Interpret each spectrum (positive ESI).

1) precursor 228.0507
55.055/75 [C4H7+]
55.935/98
57.070/62
68.050/111 [C4H6N+]
69.034/69 [C4H5O+]
70.065/64
72.081/86
74.024/113 [C2H4NO2+]
81.070/80 [C6H9+]
82.065/64 [C5H8N+]
84.044/347 [C4H6NO+]
84.081/186
90.948/74
96.044/188 [C5H6NO+]
97.028/99 [C5H5O2+]
110.024/71 [C5H4NO2+]
110.060/133 [C6H8NO+]
111.044/163 [C6H7O2+]
112.039/62 [C5H6NO2+]
112.076/68 [C6H10NO+]
114.055/91 [C5H8NO2+]
126.055/81 [C6H8NO2+]
127.039/96 [C6H7O3+]
128.951/71
138.055/269 [C7H8NO2+]
139.039/999 [C7H7O3+]
154.050/269 [C7H8NO3+]
156.066/101 [C7H10NO3+]
163.941/76
168.029/130 [C7H6NO4+]
181.951/101
182.045/222 [C8H8NO4+]
184.061/65 [C8H10NO4+]
200.055/93 [C8H10NO5+]
211.144/198
228.051/472 [C9H10NO6+ (precursor)]
Annotation: Composition C9H10NO6+; not identified further. Estimated probability 0.99. tR 1.1 min.

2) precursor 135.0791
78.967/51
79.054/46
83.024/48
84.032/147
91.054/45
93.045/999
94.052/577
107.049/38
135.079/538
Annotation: Not annotated. tR 1.0 min.

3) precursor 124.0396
64.928/8
68.050/17 [C4H6N+]
78.034/13 [C5H4N+]
80.050/14 [C5H6N+]
81.070/10
83.060/8
94.029/9
96.044/150 [C5H6NO+]
96.081/8
97.040/9
112.039/258
122.024/17
124.039/999 [C6H6NO2+ (precursor)]
Annotation: Composition C6H6NO2+; not identified further. Estimated probability 1.00. tR 1.4 min.

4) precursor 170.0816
56.050/41 [C3H6N+]
58.065/59 [C3H8N+]
67.085/37
68.049/49 [C4H6N+]
69.033/71 [C4H5O+]
72.044/49 [C3H6NO+]
79.054/69 [C6H7+]
81.070/83 [C6H9+]
82.065/62 [C5H8N+]
84.045/587 [C4H6NO+]
87.044/49 [C4H7O2+]
87.944/43
88.908/44
91.053/48 [C7H7+]
92.049/70 [C6H6N+]
92.900/84
93.057/100 [C6H7N+•]
96.081/343 [C6H10N+]
100.076/51 [C5H10NO+]
106.065/59 [C7H8N+]
110.060/148 [C6H8NO+]
124.076/388 [C7H10NO+]
124.112/62
125.096/73
126.055/172 [C6H8NO2+]
128.071/105 [C6H10NO2+]
128.951/240
138.055/73 [C7H8NO2+]
139.039/121 [C7H7O3+]
142.086/176 [C7H12NO2+]
146.961/117
146.981/113
151.938/83
152.046/70
152.071/119 [C8H10NO2+]
170.081/999 [C8H12NO3+ (precursor)]
Annotation: Composition C8H12NO3+; not identified further. Estimated probability 1.00. tR 1.2 min.

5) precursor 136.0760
91.054/999 [C7H7+]
136.076/243
Annotation: Composition C8H10NO+; not identified further. Likely class: Benzene and substituted derivatives. Estimated probability 1.00. tR 1.1 min.

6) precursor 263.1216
58.995/106 [C2H3S+]
81.070/41 [C6H9+]
86.006/61 [C3H4NS+]
91.054/426 [C7H7+]
94.065/33
113.029/58
114.066/96
128.053/999 [C6H10NS+]
145.079/74 [C6H13N2S+]
219.012/31
229.862/35
232.870/33
263.121/469 [C14H19N2OS+ (precursor)]
Annotation: Ion C14H19N2OS+, likely [M+H]+ of C14H18N2OS; structure open. Likely class: Benzene and substituted derivatives. Estimated probability 0.96. tR 1.3 min.
Possible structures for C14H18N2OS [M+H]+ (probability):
- 2-phenyl-N-(piperidine-1-carbothioyl)acetamide, O=C(Cc1ccccc1)NC(=S)N1CCCCC1: 0.06
- CC(C)C1=NC(NC(=O)Cc2ccccc2)CS1 (in silico): 0.04
- not listed: 0.90

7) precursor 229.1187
57.034/27 [C3H5O+]
57.070/29 [C4H9+]
61.029/49 [C2H5O2+]
67.054/103 [C5H7+]
69.070/30 [C5H9+]
70.065/40 [C4H8N+]
71.049/38 [C4H7O+]
81.070/53 [C6H9+]
84.044/41 [C4H6NO+]
95.086/58 [C7H11+]
109.101/74 [C8H13+]
120.068/30
121.076/82 [C7H9N2+]
130.065/30 [C9H8N+]
131.060/36 [C8H7N2+]
133.076/216 [C8H9N2+]
134.084/25
137.107/34 [C8H13N2+]
139.086/30 [C7H11N2O+]
144.961/30
145.076/57 [C9H9N2+]
146.084/32
147.092/273 [C9H11N2+]
147.117/37
149.071/52 [C8H9N2O+]
151.087/175 [C8H11N2O+]
163.087/90 [C9H11N2O+]
165.102/43 [C9H13N2O+]
175.087/260 [C10H11N2O+]
181.097/30 [C9H13N2O2+]
183.113/40 [C9H15N2O2+]
187.917/25
188.925/32
193.097/332 [C10H13N2O2+]
211.108/228 [C10H15N2O3+]
229.118/999 [C10H17N2O4+ (precursor)]
Annotation: Ion C10H17N2O4+, likely [M+H]+ of C10H16N2O4; structure open. Likely class: Diazines. Estimated probability 0.92. tR 1.1 min.
Possible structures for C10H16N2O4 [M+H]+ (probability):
- 1-(5,6-dimethylpyrazin-2-yl)butane-1,2,3,4-tetrol, Cc1ncc(C(O)C(O)C(O)CO)nc1C: 0.07
- OCC(O)Cc1cnc(CC(O)CO)cn1 (in silico): 0.03
- not listed: 0.90

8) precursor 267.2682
55.054/150 [C4H7+]
57.070/999 [C4H9+]
67.054/341 [C5H7+]
69.070/195 [C5H9+]
71.085/569 [C5H11+]
81.070/399 [C6H9+]
83.085/215 [C6H11+]
85.065/58 [C5H9O+]
85.101/252 [C6H13+]
92.040/50
93.070/56 [C7H9+]
95.085/650 [C7H11+]
97.101/186 [C7H13+]
99.934/49
109.101/338 [C8H13+]
111.117/101 [C8H15+]
123.117/112 [C9H15+]
124.074/47
133.974/48
202.920/53
267.268/86 [C18H35O+ (precursor)]
Annotation: Composition C18H35O+; not identified further. Likely class: Fatty Acyls. Estimated probability 1.00. tR 1.0 min.

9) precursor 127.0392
53.039/128 [C4H5+]
55.018/30
55.055/44 [C4H7+]
57.034/45 [C3H5O+]
57.070/39
67.054/60
69.034/57 [C4H5O+]
71.049/55 [C4H7O+]
79.054/59
81.034/412 [C5H5O+]
81.070/311
82.065/53
85.029/106 [C4H5O2+]
85.065/43
90.903/44
99.044/40 [C5H7O2+]
99.080/40
109.028/999 [C6H5O2+]
109.065/45
127.039/559 [C6H7O3+ (precursor)]
Annotation: Composition C6H7O3+; not identified further. Estimated probability 1.00. tR 1.6 min.

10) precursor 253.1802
55.055/61 [C4H7+]
57.070/532 [C4H9+]
67.054/77 [C5H7+]
69.070/58 [C5H9+]
71.049/31
72.081/55
81.034/35
81.070/57 [C6H9+]
83.085/51 [C6H11+]
95.049/56 [C6H7O+]
95.086/68 [C7H11+]
97.028/229 [C5H5O2+]
97.101/40
99.044/76 [C5H7O2+]
107.086/31
109.101/71 [C8H13+]
123.044/205 [C7H7O2+]
123.117/37
135.117/30
137.097/30
141.055/409 [C7H9O3+]
151.112/90 [C10H15O+]
165.055/31
179.107/211 [C11H15O2+]
197.117/999 [C11H17O3+]
225.221/36
236.128/42
253.180/305 [C15H25O3+ (precursor)]
Annotation: Ion C15H25O3+, likely [M+H]+ of C15H24O3; structure open. Estimated probability 0.93. tR 1.3 min.
Possible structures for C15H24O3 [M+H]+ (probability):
- 5,7-ditert-butyl-8-oxabicyclo[3.2.1]octane-3,6-dione, CC(C)(C)C1C(=O)C2(C(C)(C)C)CC(=O)CC1O2: 0.09
- CC(C)(C)CC(=O)C=CC=CC(=O)OC(C)(C)C (in silico): 0.04
- not listed: 0.87

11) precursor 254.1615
70.065/157 [C4H8N+]
98.060/128 [C5H8NO+]
125.071/176 [C6H9N2O+]
167.118/211 [C9H15N2O+]
194.129/93 [C10H16N3O+]
195.113/999 [C10H15N2O2+]
208.061/71
237.135/30
254.161/841 [C11H20N5O2+ (precursor)]
Annotation: Composition C11H20N5O2+; not identified further. Likely class: Carboxylic acids and derivatives. Estimated probability 1.00. tR 1.1 min.

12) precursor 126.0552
53.039/38 [C4H5+]
55.054/41 [C4H7+]
56.965/35
70.065/57 [C4H8N+]
80.050/281 [C5H6N+]
81.034/93 [C5H5O+]
84.044/38 [C4H6NO+]
84.081/33
84.960/289
89.940/35
98.060/89 [C5H8NO+]
102.956/30
108.011/37
108.044/928 [C6H6NO+]
109.028/126 [C6H5O2+]
126.055/999 [C6H8NO2+ (precursor)]
Annotation: Ion C6H8NO2+, likely [M+H]+ of C6H7NO2; structure open. Likely class: Phenols. Estimated probability 0.94. tR 1.2 min.
Possible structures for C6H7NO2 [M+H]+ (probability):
- 4-aminobenzene-1,3-diol, Nc1ccc(O)cc1O: 0.15
- 4-Aminocatechol, Nc1ccc(O)c(O)c1: 0.12
- 3-aminobenzene-1,2-diol, Nc1cccc(O)c1O: 0.07
- 2-aminobenzene-1,3-diol, Nc1c(O)cccc1O: 0.05
- aminohydroquinone, Nc1cc(O)ccc1O: 0.04
- not listed: 0.57

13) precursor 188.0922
55.935/60
56.050/106 [C3H6N+]
57.034/37
68.050/57 [C4H6N+]
69.070/63 [C5H9+]
72.045/32
74.060/72 [C3H8NO+]
81.070/33
82.065/64 [C5H8N+]
83.049/42 [C5H7O+]
84.044/837 [C4H6NO+]
86.060/59 [C4H8NO+]
96.081/372 [C6H10N+]
97.065/32
98.060/51 [C5H8NO+]
100.076/52 [C5H10NO+]
113.964/46
114.055/44 [C5H8NO2+]
124.076/347 [C7H10NO+]
124.112/33
128.071/183 [C6H10NO2+]
135.081/31
140.070/43 [C7H10NO2+]
142.049/39
142.086/369 [C7H12NO2+]
142.123/208
146.081/31
153.091/43
160.097/144 [C7H14NO3+]
170.081/999 [C8H12NO3+]
170.117/42
188.092/522 [C8H14NO4+ (precursor)]
Annotation: Ion C8H14NO4+, likely [M+H]+ of C8H13NO4; structure open. Estimated probability 0.80. tR 1.1 min.

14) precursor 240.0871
55.055/215 [C4H7+]
59.049/45 [C3H7O+]
83.049/76 [C5H7O+]
101.060/179 [C5H9O2+]
112.039/189 [C5H6NO2+]
122.024/31
140.034/999 [C6H6NO3+]
240.086/129 [C11H14NO5+ (precursor)]
Annotation: Ion C11H14NO5+, likely [M+H]+ of C11H13NO5; structure open. Likely class: Pyridines and derivatives. Estimated probability 0.95. tR 1.1 min.

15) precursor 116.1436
56.942/34
57.034/15
57.935/47
70.065/128
71.049/55
72.081/33 [C4H10N+]
72.937/24
74.060/30
74.096/465 [C4H12N+]
74.938/75
88.076/36
92.948/27
98.060/25
99.045/16
116.143/999 [C7H18N+ (precursor)]
Annotation: Ion C7H18N+, likely [M+H]+ of C7H17N; structure open. Likely class: Organonitrogen compounds. Estimated probability 0.95. tR 1.3 min.
Possible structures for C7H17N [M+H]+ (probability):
- N,N-diethylpropan-2-amine, CCN(CC)C(C)C: 0.09
- N-methyl-N-propan-2-ylpropan-2-amine, CC(C)N(C)C(C)C: 0.08
- CCCN(CC)CC: 0.06
- methanidyl(dipropyl)azanium, [CH2-][NH+](CCC)CCC: 0.04
- not listed: 0.73

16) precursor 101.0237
55.018/540 [C3H3O+]
55.055/92
59.931/37
73.029/999 [C3H5O2+]
83.049/37
89.002/407
90.001/80
98.007/235
99.006/38
101.023/185 [C4H5O3+ (precursor)]
Annotation: Composition C4H5O3+; not identified further. Estimated probability 1.00. tR 1.1 min.
Possible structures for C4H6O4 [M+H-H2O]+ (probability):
- Succinic acid, O=C(O)CCC(=O)O: 0.30
- Methylmalonic acid, CC(C(=O)O)C(=O)O: 0.06
- not listed: 0.64

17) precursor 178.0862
60.045/395 [C2H6NO+]
84.081/39
91.054/999 [C7H7+]
107.073/54
122.096/97 [C8H12N+]
132.082/45
133.032/97
160.076/86 [C10H10NO+]
178.086/108 [C10H12NO2+ (precursor)]
Annotation: Composition C10H12NO2+; not identified further. Likely class: Benzene and substituted derivatives. Estimated probability 1.00. tR 1.1 min.
Possible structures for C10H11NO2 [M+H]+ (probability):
- benzylpenilloaldehyde, O=CCNC(=O)Cc1ccccc1: 0.06
- N-formyl-N-methyl-2-phenylacetamide, CN(C=O)C(=O)Cc1ccccc1: 0.04
- not listed: 0.90

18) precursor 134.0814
55.935/98
56.050/144 [C3H6N+]
57.034/248 [C3H5O+]
61.011/36
68.050/26 [C4H6N+]
69.034/24 [C4H5O+]
70.065/16 [C4H8N+]
70.945/13
74.938/81
75.044/15 [C3H7O2+]
79.054/66
86.060/175 [C4H8NO+]
87.044/23 [C4H7O2+]
89.006/26
90.001/20
90.948/31
92.900/107
92.948/32
102.049/14
104.071/125 [C4H10NO2+]
105.070/19
106.065/252
115.964/38
116.071/261 [C5H10NO2+]
116.972/21
125.002/33
134.081/999 [C5H12NO3+ (precursor)]
Annotation: Ion C5H12NO3+, likely [M+H]+ of C5H11NO3; structure open. Estimated probability 0.90. tR 1.5 min.
Possible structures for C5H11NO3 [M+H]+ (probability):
- [4-(hydroxymethyl)-1,3-oxazolidin-4-yl]methanol, OCC1(CO)COCN1: 0.34
- 6-amino-1,3-dioxepan-5-ol, NC1COCOCC1O: 0.04
- not listed: 0.62

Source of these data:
Source: Mus musculus
Acquired on: Q Exactive
Material: feces
Strain: C57BL/6J
Method: Q Exactive
Data set: Hyperglycemic Gut Antibiotic Resilience
Tags: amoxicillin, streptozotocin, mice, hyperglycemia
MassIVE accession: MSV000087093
